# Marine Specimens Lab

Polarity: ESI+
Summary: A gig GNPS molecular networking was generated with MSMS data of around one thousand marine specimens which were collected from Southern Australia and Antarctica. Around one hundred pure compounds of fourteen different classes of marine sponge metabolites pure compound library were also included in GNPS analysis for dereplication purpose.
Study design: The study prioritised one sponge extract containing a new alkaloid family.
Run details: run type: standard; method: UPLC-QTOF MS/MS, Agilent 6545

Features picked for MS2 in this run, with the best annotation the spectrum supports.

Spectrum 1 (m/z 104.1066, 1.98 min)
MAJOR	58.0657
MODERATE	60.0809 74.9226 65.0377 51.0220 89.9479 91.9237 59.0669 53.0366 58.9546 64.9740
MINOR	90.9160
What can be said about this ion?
Composition C5H14NO+; not identified further. Class: Organonitrogen compounds. (p = 1.00).
Assigned peaks: 58.0657: C3H8N+ loss of C2H6O; 60.0809: C3H10N+ loss of C2H4O

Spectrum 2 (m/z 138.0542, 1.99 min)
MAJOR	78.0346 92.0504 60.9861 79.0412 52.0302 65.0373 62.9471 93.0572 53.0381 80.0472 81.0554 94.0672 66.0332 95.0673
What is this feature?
Composition C7H8NO2+; not identified further. Class: Pyridines and derivatives. (p = 1.00).
Assigned peaks: 53.0381: C4H5+ loss of C3H3NO2; 65.0373: C5H5+ loss of C2H3NO2; 66.0332: C4H4N+ loss of C3H4O2; 78.0346: C5H4N+ loss of C2H4O2; 92.0504: C6H6N+ loss of CH2O2

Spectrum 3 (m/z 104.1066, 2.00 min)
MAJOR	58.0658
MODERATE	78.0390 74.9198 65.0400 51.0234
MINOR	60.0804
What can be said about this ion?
Composition C5H14NO+; not identified further. Class: Organonitrogen compounds. (p = 1.00).
Assigned peaks: 58.0658: C3H8N+ loss of C2H6O

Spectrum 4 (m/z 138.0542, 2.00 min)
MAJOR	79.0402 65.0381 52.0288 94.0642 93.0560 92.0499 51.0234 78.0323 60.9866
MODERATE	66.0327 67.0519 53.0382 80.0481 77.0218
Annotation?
Composition C7H8NO2+; not identified further. Class: Pyridines and derivatives. (p = 1.00).
Assigned peaks: 51.0234: C4H3+ loss of C3H5NO2; 53.0382: C4H5+ loss of C3H3NO2; 65.0381: C5H5+ loss of C2H3NO2; 66.0327: C4H4N+ loss of C3H4O2; 78.0323: C5H4N+ loss of C2H4O2; 80.0481: C5H6N+ loss of C2H2O2; 92.0499: C6H6N+ loss of CH2O2; 94.0642: C6H8N+ loss of CO2

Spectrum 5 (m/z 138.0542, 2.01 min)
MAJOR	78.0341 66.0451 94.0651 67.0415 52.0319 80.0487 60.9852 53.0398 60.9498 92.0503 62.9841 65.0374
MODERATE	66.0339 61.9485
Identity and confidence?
Composition C7H8NO2+; not identified further. Class: Pyridines and derivatives. (p = 1.00).
Ranked candidates: Trigonelline, C[n+]1cccc(C(=O)[O-])c1 as [M]+: 0.10; Homarine, C[n+]1ccccc1C(=O)[O-] as [M+H]+: 0.04; other: 0.86
Assigned peaks: 53.0398: C4H5+ loss of C3H3NO2; 65.0374: C5H5+ loss of C2H3NO2; 66.0339: C4H4N+ loss of C3H4O2; 78.0341: C5H4N+ loss of C2H4O2; 80.0487: C5H6N+ loss of C2H2O2; 92.0503: C6H6N+ loss of CH2O2; 94.0651: C6H8N+ loss of CO2

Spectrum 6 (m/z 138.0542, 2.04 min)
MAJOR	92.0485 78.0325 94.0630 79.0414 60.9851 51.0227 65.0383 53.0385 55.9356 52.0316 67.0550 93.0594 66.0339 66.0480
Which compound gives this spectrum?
Composition C7H8NO2+; not identified further. Class: Pyridines and derivatives. (p = 1.00).
Assigned peaks: 51.0227: C4H3+ loss of C3H5NO2; 53.0385: C4H5+ loss of C3H3NO2; 65.0383: C5H5+ loss of C2H3NO2; 66.0339: C4H4N+ loss of C3H4O2; 67.0550: C5H7+ loss of C2HNO2; 78.0325: C5H4N+ loss of C2H4O2; 92.0485: C6H6N+ loss of CH2O2

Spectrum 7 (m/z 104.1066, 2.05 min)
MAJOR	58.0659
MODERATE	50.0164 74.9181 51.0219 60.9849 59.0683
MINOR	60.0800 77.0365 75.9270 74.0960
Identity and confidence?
Composition C5H14NO+; not identified further. Class: Organonitrogen compounds. (p = 1.00).
Assigned peaks: 58.0659: C3H8N+ loss of C2H6O

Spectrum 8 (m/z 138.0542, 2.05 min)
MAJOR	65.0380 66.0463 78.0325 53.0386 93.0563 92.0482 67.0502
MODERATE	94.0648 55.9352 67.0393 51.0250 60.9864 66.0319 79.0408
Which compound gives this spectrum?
Composition C7H8NO2+; not identified further. Class: Pyridines and derivatives. (p = 1.00).
Assigned peaks: 53.0386: C4H5+ loss of C3H3NO2; 65.0380: C5H5+ loss of C2H3NO2; 78.0325: C5H4N+ loss of C2H4O2; 92.0482: C6H6N+ loss of CH2O2; 94.0648: C6H8N+ loss of CO2
